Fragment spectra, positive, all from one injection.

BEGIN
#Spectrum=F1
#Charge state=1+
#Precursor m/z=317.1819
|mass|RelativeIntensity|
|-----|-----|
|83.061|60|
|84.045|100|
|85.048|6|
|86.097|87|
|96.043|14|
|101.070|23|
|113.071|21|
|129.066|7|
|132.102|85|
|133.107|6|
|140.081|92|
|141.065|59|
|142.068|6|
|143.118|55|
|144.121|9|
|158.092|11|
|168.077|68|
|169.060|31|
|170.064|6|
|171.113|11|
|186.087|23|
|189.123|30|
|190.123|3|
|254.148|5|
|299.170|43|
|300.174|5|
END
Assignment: C13H25N4O5+; most likely C13H24N4O5 as [M+H]+. No structure assigned. Estimated probability 0.97. Retention 3.3 min.

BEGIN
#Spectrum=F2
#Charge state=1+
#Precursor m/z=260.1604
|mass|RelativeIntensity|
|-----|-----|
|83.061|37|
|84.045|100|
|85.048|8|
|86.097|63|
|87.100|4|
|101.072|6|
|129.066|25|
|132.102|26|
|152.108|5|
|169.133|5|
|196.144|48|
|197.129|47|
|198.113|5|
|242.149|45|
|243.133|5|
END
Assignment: Level 3: related to the [M+H]+ ion of gamma-Glutamylleucine, CC(C)CC(N=C(O)CCC(N)C(=O)O)C(=O)O, with +HN -O (-0.9840 Da). That gives C11H21N3O4 ([M+H]+). Treat the relationship as a lead only. Retention 1.9 min.

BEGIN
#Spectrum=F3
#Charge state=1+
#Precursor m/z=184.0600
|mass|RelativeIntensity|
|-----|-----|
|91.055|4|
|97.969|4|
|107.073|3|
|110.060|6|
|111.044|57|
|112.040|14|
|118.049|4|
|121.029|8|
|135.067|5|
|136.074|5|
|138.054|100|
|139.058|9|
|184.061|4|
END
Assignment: C8H10NO4+; most likely C8H9NO4 as [M+H]+. No structure assigned. Estimated probability 0.98. Retention 1.0 min.
Chance of each structure for C8H9NO4 [M+H]+: 34% Dihydroxyphenylglycine, NC(C(=O)O)c1cc(O)cc(O)c1 | 5% 2-(4-hydroxy-3-methyl-6-oxo-1H-pyridin-2-yl)acetic acid, Cc1c(O)cc(O)nc1CC(=O)O | 61% something else

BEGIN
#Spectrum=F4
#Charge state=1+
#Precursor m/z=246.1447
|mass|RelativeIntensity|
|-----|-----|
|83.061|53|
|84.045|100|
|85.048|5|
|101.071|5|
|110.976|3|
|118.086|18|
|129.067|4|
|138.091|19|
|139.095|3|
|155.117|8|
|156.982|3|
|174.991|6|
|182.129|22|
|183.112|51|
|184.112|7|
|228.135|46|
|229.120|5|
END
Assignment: C10H20N3O4+; most likely C10H19N3O4 as [M+H]+. No structure assigned. Likely class: Carboxylic acids and derivatives. Estimated probability 0.95. Retention 1.0 min.
Chance of each structure for C10H19N3O4 [M+H]+: 45% Glutaminyl-Valine, CC(C)C(NC(=O)C(N)CCC(N)=O)C(=O)O | 55% something else

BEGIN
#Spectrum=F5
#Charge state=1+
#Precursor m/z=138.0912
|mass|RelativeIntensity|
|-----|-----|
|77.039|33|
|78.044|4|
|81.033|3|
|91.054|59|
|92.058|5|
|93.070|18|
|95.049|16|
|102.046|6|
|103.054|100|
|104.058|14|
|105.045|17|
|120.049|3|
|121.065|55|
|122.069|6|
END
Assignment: Tyramine, C8H11NO, [M+H]+, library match (level 2). SMILES NCCc1ccc(O)cc1. Belongs to Benzenoids > Benzene and substituted derivatives. Retention 1.2 min.

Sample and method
Organism or sample type: Macrocystis
Mass spectrometer: maXis
Preparation in this study: 50% methanol/water extracts of dried seaweed; LC-MS/MS on a Bruker maXis qTOF.
Run details: extract: 50% methanol/water; material: seaweed thallus
Study: Macroalgae samples from Kona, HI
Tags: seaweed, macroalgae
Accession: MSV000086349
